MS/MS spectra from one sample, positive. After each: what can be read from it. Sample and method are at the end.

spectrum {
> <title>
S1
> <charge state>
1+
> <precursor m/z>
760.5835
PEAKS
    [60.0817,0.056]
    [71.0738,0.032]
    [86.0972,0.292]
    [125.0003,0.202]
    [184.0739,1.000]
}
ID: phosphatidylcholine; PC 34:1; C42H82NO8P; [M+H]+. Observed at 326 s.
Annotated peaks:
  184.0739 = C5H15NO4P+
  125.0003 = C2H6O4P+
  86.0972 = C5H12N+
  60.0817 = C3H10N+

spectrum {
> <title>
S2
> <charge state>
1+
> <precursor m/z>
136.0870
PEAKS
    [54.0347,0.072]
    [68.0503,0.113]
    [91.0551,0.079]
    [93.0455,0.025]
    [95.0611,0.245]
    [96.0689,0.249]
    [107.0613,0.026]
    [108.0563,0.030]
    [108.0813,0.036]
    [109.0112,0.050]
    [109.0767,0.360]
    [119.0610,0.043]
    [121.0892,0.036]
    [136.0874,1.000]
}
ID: The ion is C7H10N3+. Confidence 1.00. Observed at 326 s.
Annotated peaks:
  136.0874 = C7H10N3+ precursor
  119.0610 = C7H7N2+ (NH3 lost)
  109.0767 = C6H9N2+ (HCN lost)
  108.0563 = C5H6N3+ (C2H4 lost)
  107.0613 = C6H7N2+ (CH3N lost)
  95.0611 = C5H7N2+ (C2H3N lost)
  93.0455 = C5H5N2+ (C2H5N lost)
  68.0503 = C4H6N+ (C3H4N2 lost)
  54.0347 = C3H4N+ (C4H6N2 lost)

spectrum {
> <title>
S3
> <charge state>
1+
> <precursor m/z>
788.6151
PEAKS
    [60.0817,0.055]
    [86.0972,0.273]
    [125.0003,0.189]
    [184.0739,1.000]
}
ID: Fragments are those of a phosphatidylcholine. Mass fits PC 36:1, C44H86NO8P, as [M+H]+. Observed at 327 s.
Annotated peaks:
  184.0739 = C5H15NO4P+
  125.0003 = C2H6O4P+
  86.0972 = C5H12N+
  60.0817 = C3H10N+

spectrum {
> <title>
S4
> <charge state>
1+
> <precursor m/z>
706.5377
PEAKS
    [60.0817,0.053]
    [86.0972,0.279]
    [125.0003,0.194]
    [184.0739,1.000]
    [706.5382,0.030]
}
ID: Fragments are those of a phosphatidylcholine. Mass fits PC 30:0, C38H76NO8P, as [M+H]+. Observed at 327 s.
Annotated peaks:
  706.5382 = C38H77NO8P+ precursor
  184.0739 = C5H15NO4P+
  125.0003 = C2H6O4P+
  86.0972 = C5H12N+
  60.0817 = C3H10N+

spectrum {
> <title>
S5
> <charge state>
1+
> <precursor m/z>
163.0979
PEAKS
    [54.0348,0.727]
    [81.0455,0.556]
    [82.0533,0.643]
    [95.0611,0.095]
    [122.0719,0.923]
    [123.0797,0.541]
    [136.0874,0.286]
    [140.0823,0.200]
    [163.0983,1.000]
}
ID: The ion is C8H11N4+. Confidence 1.00. Observed at 328 s.
Annotated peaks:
  163.0983 = C8H11N4+ precursor
  136.0874 = C7H10N3+ (HCN lost)
  123.0797 = C6H9N3+•
  122.0719 = C6H8N3+ (C2H3N lost)
  95.0611 = C5H7N2+ (C3H4N2 lost)
  81.0455 = C4H5N2+ (C4H6N2 lost)
  54.0348 = C3H4N+

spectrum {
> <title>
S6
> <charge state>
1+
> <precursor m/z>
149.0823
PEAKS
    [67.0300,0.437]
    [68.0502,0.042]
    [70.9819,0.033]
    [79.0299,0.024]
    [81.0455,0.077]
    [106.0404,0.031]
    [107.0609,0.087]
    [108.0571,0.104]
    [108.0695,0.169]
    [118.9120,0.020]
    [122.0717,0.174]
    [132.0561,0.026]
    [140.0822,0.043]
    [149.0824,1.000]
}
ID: The ion is C7H9N4+. Confidence 1.00. Observed at 328 s.
Annotated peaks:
  149.0824 = C7H9N4+ precursor
  132.0561 = C7H6N3+ (NH3 lost)
  122.0717 = C6H8N3+ (HCN lost)
  108.0695 = C6H8N2+•
  108.0571 = C5H6N3+ (C2H3N lost)
  107.0609 = C6H7N2+ (CH2N2 lost)
  106.0404 = C5H4N3+ (C2H5N lost)
  81.0455 = C4H5N2+ (C3H4N2 lost)
  79.0299 = C4H3N2+ (C3H6N2 lost)
  68.0502 = C4H6N+ (C3H3N3 lost)
  67.0300 = C3H3N2+ (C4H6N2 lost)

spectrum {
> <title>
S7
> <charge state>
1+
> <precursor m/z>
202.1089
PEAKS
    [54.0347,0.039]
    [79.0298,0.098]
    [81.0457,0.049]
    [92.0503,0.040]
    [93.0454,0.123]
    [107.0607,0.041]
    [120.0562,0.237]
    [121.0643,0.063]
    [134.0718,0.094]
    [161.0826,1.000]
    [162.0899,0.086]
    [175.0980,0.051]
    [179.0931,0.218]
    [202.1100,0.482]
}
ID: The ion is C10H12N5+. Confidence 0.99. Observed at 328 s.
Annotated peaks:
  202.1100 = C10H12N5+ precursor
  175.0980 = C9H11N4+ (HCN lost)
  161.0826 = C8H9N4+ (C2H3N lost)
  134.0718 = C7H8N3+ (C3H4N2 lost)
  120.0562 = C6H6N3+ (C4H6N2 lost)
  107.0607 = C6H7N2+ (C4H5N3 lost)
  93.0454 = C5H5N2+
  92.0503 = C6H6N+
  81.0457 = C4H5N2+
  79.0298 = C4H3N2+

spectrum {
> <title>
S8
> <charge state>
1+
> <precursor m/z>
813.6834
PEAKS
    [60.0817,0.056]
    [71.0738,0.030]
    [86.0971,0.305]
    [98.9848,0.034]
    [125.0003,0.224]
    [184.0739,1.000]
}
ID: SM 42:2;O2, C47H93N2O6P, [M+H]+; sphingomyelin by its class-specific fragments. Observed at 329 s.
Annotated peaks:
  184.0739 = C5H15NO4P+
  125.0003 = C2H6O4P+
  86.0971 = C5H12N+
  60.0817 = C3H10N+

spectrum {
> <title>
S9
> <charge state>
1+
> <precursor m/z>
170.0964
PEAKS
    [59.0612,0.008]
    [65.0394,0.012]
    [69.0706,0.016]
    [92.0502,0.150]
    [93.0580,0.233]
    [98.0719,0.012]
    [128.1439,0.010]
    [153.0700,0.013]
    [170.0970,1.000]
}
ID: The ion is C12H12N+. Likely class: Benzene and substituted derivatives. Confidence 1.00. Observed at 329 s.
Annotated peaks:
  170.0970 = C12H12N+ precursor
  153.0700 = C12H9+ (NH3 lost)
  93.0580 = C6H7N+•
  92.0502 = C6H6N+ (C6H6 lost)
  65.0394 = C5H5+

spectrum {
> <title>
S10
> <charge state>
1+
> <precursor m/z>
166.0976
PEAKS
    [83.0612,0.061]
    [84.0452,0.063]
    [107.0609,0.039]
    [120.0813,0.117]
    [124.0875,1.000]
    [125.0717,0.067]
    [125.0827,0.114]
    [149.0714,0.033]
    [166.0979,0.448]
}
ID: Likely formula C8H11N3O ([M+H]+, ion C8H12N3O+). Confidence 0.87. Observed at 329 s.
Structure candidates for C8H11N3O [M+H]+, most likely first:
  N-(2,5-dimethylpyrimidin-4-yl)acetamide, CC(=O)Nc1nc(C)ncc1C (in silico) (0.09)
  CC(=O)Nc1cnc(C)nc1C (in silico) (0.04)
  CC(=O)Nc1nc(C)cnc1C (in silico) (0.04)
  not listed (0.83)
Annotated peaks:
  166.0979 = C8H12N3O+ precursor
  125.0717 = C6H9N2O+ (C2H3N lost)
  124.0875 = C6H10N3+ (C2H2O lost)
  84.0452 = C4H6NO+ (C4H6N2 lost)
  83.0612 = C4H7N2+ (C4H5NO lost)

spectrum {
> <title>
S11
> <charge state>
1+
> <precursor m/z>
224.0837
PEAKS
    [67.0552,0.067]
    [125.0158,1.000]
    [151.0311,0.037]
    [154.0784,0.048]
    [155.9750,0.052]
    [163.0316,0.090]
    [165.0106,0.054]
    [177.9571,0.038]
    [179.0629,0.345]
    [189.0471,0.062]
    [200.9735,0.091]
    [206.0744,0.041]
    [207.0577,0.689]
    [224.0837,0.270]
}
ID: The ion is C12H15ClNO+. Likely class: Benzene and substituted derivatives. Confidence 1.00. Observed at 329 s.
Annotated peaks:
  224.0837 = C12H15ClNO+ precursor
  207.0577 = C12H12ClO+ (NH3 lost)
  206.0744 = C12H13ClN+ (H2O lost)
  189.0471 = C12H10Cl+ (H2O + NH3 lost)
  179.0629 = C11H12Cl+ (CH3NO lost)
  165.0106 = C9H6ClO+ (C3H9N lost)
  163.0316 = C10H8Cl+ (C2H7NO lost)
  125.0158 = C7H6Cl+ (C5H9NO lost)
  67.0552 = C5H7+

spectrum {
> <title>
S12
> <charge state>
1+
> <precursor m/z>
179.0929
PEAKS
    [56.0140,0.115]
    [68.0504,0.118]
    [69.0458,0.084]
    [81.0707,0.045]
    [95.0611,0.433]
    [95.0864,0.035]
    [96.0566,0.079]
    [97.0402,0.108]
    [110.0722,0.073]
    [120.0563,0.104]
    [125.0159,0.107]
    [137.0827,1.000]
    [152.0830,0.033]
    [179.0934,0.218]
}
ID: The ion is C8H11N4O+. Likely class: Azoles. Confidence 1.00. Observed at 330 s.
Annotated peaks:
  179.0934 = C8H11N4O+ precursor
  137.0827 = C6H9N4+ (C2H2O lost)
  120.0563 = C6H6N3+ (C2H5NO lost)
  110.0722 = C5H8N3+ (C3H3NO lost)
  97.0402 = C4H5N2O+ (C4H6N2 lost)
  96.0566 = C4H6N3+ (C4H5NO lost)
  95.0611 = C5H7N2+ (C3H4N2O lost)
  81.0707 = C6H9+ (C2H2N4O lost)
  69.0458 = C3H5N2+
  68.0504 = C4H6N+
  56.0140 = C2H2NO+

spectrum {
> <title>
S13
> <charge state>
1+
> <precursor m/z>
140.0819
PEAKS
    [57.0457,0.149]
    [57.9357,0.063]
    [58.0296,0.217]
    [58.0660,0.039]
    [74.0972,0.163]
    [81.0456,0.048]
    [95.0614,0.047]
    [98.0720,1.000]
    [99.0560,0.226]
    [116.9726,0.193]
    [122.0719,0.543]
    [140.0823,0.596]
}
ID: The ion is C6H10N3O+. Confidence 0.99. Observed at 331 s.
Annotated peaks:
  140.0823 = C6H10N3O+ precursor
  122.0719 = C6H8N3+ (H2O lost)
  99.0560 = C4H7N2O+ (C2H3N lost)
  98.0720 = C4H8N3+ (C2H2O lost)
  95.0614 = C5H7N2+ (CH3NO lost)
  81.0456 = C4H5N2+ (C2H5NO lost)
  58.0296 = C2H4NO+ (C4H6N2 lost)
  57.0457 = C2H5N2+ (C4H5NO lost)

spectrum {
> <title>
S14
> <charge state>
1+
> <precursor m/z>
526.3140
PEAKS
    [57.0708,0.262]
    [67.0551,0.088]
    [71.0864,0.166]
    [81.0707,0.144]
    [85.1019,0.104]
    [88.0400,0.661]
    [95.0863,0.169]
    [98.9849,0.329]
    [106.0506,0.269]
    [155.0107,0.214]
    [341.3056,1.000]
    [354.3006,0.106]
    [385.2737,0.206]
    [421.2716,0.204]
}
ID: [M+H]+ of LPS 18:0, C24H48NO9P. Confidence 0.94. Observed at 331 s.
Annotated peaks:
  385.2737 = C18H42O6P+
  341.3056 = C21H41O3+
  155.0107 = C3H8O5P+
  106.0506 = C3H8NO3+
  98.9849 = H4O4P+
  95.0863 = C7H11+
  88.0400 = C3H6NO2+
  85.1019 = C6H13+
  81.0707 = C6H9+
  71.0864 = C5H11+
  67.0551 = C5H7+
  57.0708 = C4H9+

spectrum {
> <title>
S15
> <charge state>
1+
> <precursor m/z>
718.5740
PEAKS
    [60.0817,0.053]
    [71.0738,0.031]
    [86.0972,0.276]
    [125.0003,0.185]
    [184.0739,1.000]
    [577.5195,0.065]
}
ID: ether phosphatidylcholine; PC O-32:1; C40H80NO7P; [M+H]+. Observed at 334 s.
Annotated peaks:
  184.0739 = C5H15NO4P+
  125.0003 = C2H6O4P+
  86.0972 = C5H12N+
  60.0817 = C3H10N+

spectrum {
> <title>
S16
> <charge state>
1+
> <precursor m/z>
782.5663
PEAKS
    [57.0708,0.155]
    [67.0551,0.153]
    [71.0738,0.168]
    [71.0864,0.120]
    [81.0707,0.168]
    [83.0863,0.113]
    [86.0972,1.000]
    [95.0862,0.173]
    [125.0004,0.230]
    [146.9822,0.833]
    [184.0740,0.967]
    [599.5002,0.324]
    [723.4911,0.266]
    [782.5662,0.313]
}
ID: The ion is C42H82NNaO8P+. Likely class: Glycerophospholipids. Confidence 0.95. Observed at 335 s.
Annotated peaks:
  782.5662 = C42H82NNaO8P+ precursor
  146.9822 = C2H5NaO4P+
  95.0862 = C7H11+
  86.0972 = C5H12N+
  83.0863 = C6H11+
  81.0707 = C6H9+
  71.0864 = C5H11+
  67.0551 = C5H7+
  57.0708 = C4H9+

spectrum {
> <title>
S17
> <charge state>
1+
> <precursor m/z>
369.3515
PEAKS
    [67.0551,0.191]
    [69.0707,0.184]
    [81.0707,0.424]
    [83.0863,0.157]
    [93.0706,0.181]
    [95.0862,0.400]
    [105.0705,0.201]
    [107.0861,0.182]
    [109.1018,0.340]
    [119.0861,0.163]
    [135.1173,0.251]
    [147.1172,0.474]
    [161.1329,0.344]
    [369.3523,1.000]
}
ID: The ion is C27H45+. Likely class: Steroids and steroid derivatives. Confidence 1.00. Observed at 336 s.
Annotated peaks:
  369.3523 = C27H45+ precursor
  161.1329 = C12H17+
  147.1172 = C11H15+
  135.1173 = C10H15+
  119.0861 = C9H11+
  109.1018 = C8H13+
  107.0861 = C8H11+
  105.0705 = C8H9+
  95.0862 = C7H11+
  93.0706 = C7H9+
  83.0863 = C6H11+
  81.0707 = C6H9+
  69.0707 = C5H9+
  67.0551 = C5H7+

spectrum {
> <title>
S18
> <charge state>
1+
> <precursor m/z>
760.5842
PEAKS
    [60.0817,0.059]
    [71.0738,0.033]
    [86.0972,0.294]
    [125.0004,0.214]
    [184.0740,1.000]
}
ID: PC 34:1, C42H82NO8P, [M+H]+; phosphatidylcholine by its class-specific fragments. Observed at 336 s.
Annotated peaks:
  184.0740 = C5H15NO4P+
  125.0004 = C2H6O4P+
  86.0972 = C5H12N+
  60.0817 = C3H10N+

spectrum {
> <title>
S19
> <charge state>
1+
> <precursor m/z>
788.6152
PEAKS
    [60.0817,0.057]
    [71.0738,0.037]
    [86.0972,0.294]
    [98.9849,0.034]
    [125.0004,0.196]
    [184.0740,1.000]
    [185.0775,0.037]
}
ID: Lipid: PC 36:1 (C44H86NO8P, [M+H]+). Sum composition; the individual chains are not resolved. Observed at 337 s.
Annotated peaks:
  184.0740 = C5H15NO4P+
  125.0004 = C2H6O4P+
  86.0972 = C5H12N+
  60.0817 = C3H10N+

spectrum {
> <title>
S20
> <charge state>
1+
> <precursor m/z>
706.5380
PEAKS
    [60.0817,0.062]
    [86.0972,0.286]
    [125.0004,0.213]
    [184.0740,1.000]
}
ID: Level 3: PC 30:0 | C38H76NO8P | [M+H]+. Observed at 337 s.
Annotated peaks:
  184.0740 = C5H15NO4P+
  125.0004 = C2H6O4P+
  86.0972 = C5H12N+
  60.0817 = C3H10N+

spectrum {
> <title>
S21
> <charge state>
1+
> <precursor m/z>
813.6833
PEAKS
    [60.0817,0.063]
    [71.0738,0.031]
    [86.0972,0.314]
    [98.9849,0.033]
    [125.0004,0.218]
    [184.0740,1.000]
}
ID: [M+H]+ of SM 42:2;O2, C47H93N2O6P (rule-based lipid annotation). Sum composition; the individual chains are not resolved. Observed at 339 s.
Annotated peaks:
  184.0740 = C5H15NO4P+
  125.0004 = C2H6O4P+
  86.0972 = C5H12N+
  60.0817 = C3H10N+

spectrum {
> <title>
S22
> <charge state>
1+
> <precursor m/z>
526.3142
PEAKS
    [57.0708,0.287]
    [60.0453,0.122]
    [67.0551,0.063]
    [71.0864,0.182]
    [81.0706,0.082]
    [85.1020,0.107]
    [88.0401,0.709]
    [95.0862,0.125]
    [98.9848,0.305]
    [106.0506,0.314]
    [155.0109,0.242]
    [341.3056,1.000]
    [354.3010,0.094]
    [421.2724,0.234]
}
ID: [M+H]+ of LPS 18:0, C24H48NO9P. Confidence 0.95. Observed at 342 s.
Annotated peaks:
  421.2724 = C21H42O6P+
  354.3010 = C21H40NO3+
  341.3056 = C21H41O3+
  155.0109 = C3H8O5P+
  106.0506 = C3H8NO3+
  98.9848 = H4O4P+
  95.0862 = C7H11+
  88.0401 = C3H6NO2+
  85.1020 = C6H13+
  81.0706 = C6H9+
  71.0864 = C5H11+
  67.0551 = C5H7+
  60.0453 = C2H6NO+
  57.0708 = C4H9+

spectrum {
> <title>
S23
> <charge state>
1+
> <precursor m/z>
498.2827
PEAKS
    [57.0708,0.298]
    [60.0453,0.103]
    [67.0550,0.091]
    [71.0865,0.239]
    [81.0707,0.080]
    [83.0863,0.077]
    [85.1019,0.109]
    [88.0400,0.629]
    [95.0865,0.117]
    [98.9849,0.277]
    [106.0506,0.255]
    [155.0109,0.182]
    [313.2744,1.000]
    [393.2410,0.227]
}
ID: [M+H]+ of LPS 16:0, C22H44NO9P. Confidence 0.92. Observed at 343 s.
Annotated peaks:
  393.2410 = C19H38O6P+
  313.2744 = C19H37O3+
  155.0109 = C3H8O5P+
  106.0506 = C3H8NO3+
  98.9849 = H4O4P+
  95.0865 = C7H11+
  88.0400 = C3H6NO2+
  85.1019 = C6H13+
  83.0863 = C6H11+
  81.0707 = C6H9+
  71.0865 = C5H11+
  67.0550 = C5H7+
  60.0453 = C2H6NO+
  57.0708 = C4H9+

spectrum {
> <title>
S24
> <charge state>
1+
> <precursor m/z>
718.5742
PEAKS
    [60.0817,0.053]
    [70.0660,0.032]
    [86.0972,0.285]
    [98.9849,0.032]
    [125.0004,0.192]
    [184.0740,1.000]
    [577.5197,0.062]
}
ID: Level 3: PC O-32:1 | C40H80NO7P | [M+H]+. Observed at 344 s.
Annotated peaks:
  184.0740 = C5H15NO4P+
  125.0004 = C2H6O4P+
  86.0972 = C5H12N+
  60.0817 = C3H10N+

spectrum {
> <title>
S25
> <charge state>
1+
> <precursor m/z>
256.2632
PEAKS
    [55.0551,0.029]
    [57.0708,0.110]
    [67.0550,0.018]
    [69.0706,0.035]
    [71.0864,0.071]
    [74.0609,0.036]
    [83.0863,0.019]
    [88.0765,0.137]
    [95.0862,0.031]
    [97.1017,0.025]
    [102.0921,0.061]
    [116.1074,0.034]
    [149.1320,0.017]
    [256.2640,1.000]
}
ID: [M+H]+ of Palmitamide (C16H33NO); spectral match. CCCCCCCCCCCCCCCC(N)=O Shorthand FA 16:0 amide. Branching and double-bond position are not determined by this spectrum. Belongs to Lipids and lipid-like molecules / Fatty Acyls. Observed at 345 s.
Annotated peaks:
  256.2640 = C16H34NO+ precursor
  116.1074 = C6H14NO+
  102.0921 = C5H12NO+
  97.1017 = C7H13+
  95.0862 = C7H11+
  88.0765 = C4H10NO+
  83.0863 = C6H11+
  74.0609 = C3H8NO+
  71.0864 = C5H11+
  69.0706 = C5H9+
  67.0550 = C5H7+
  57.0708 = C4H9+
  55.0551 = C4H7+

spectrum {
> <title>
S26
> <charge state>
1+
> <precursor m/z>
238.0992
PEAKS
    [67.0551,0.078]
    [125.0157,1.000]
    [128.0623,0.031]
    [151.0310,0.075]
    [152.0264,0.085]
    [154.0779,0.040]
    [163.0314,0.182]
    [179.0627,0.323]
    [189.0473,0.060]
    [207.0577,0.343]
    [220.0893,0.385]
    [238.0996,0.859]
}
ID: Ketamine, C13H16ClNO, [M+H]+, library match (level 2). SMILES CNC1(c2ccccc2Cl)CCCCC1=O. Observed at 345 s.
Annotated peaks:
  238.0996 = C13H17ClNO+ precursor
  220.0893 = C13H15ClN+ (H2O lost)
  207.0577 = C12H12ClO+ (CH5N lost)
  189.0473 = C12H10Cl+ (CH7NO lost)
  179.0627 = C11H12Cl+ (C2H5NO lost)
  163.0314 = C10H8Cl+ (C3H9NO lost)
  152.0264 = C8H7ClN+ (C5H10O lost)
  151.0310 = C9H8Cl+ (C4H9NO lost)
  125.0157 = C7H6Cl+ chlorobenzyl
  67.0551 = C5H7+

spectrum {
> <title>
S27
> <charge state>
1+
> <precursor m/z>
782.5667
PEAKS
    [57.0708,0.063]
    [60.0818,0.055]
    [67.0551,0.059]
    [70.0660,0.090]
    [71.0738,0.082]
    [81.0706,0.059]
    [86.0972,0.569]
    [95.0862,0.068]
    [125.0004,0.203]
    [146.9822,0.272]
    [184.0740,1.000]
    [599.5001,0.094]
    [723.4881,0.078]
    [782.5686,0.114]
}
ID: The ion is C42H82NNaO8P+. Confidence 0.95. Observed at 346 s.
Annotated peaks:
  782.5686 = C42H82NNaO8P+ precursor
  146.9822 = C2H5NaO4P+
  95.0862 = C7H11+
  86.0972 = C5H12N+
  81.0706 = C6H9+
  70.0660 = C4H8N+
  67.0551 = C5H7+
  60.0818 = C3H10N+
  57.0708 = C4H9+

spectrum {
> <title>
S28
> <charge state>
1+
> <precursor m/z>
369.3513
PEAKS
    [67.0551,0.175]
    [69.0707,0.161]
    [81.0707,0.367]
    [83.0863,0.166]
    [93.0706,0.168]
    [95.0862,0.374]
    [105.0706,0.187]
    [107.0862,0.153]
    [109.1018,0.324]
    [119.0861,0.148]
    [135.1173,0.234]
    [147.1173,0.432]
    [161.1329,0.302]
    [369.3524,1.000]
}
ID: The ion is C27H45+. Likely class: Steroids and steroid derivatives. Confidence 1.00. Observed at 347 s.
Annotated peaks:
  369.3524 = C27H45+ precursor
  161.1329 = C12H17+
  147.1173 = C11H15+
  135.1173 = C10H15+
  119.0861 = C9H11+
  109.1018 = C8H13+
  107.0862 = C8H11+
  105.0706 = C8H9+
  95.0862 = C7H11+
  93.0706 = C7H9+
  83.0863 = C6H11+
  81.0707 = C6H9+
  69.0707 = C5H9+
  67.0551 = C5H7+

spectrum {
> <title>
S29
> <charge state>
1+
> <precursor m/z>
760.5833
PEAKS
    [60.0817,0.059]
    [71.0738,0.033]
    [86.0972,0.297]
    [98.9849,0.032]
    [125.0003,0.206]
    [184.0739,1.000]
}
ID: Lipid: PC 34:1 (C42H82NO8P, [M+H]+). Observed at 347 s.
Annotated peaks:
  184.0739 = C5H15NO4P+
  125.0003 = C2H6O4P+
  86.0972 = C5H12N+
  60.0817 = C3H10N+

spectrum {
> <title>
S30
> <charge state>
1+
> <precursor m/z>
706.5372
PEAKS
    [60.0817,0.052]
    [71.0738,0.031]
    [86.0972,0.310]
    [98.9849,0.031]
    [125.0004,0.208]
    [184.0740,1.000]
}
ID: Lipid: PC 30:0 (C38H76NO8P, [M+H]+). Observed at 348 s.
Annotated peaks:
  184.0740 = C5H15NO4P+
  125.0004 = C2H6O4P+
  86.0972 = C5H12N+
  60.0817 = C3H10N+

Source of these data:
Source: Mus musculus
Mass spectrometer: Q Exactive Plus
Study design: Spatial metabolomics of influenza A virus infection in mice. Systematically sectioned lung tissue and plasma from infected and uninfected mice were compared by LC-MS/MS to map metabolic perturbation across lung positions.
Sample metadata: material: lung tissue; health: healthy; treatment: uninfected control; method: C8 reverse phase, positive polarity, ddMS2, Q Exactive Plus; extract: methanol-water then dichloromethane-methanol; latitude and longitude as deposited: 35.19 N, 97.44 W
Dataset: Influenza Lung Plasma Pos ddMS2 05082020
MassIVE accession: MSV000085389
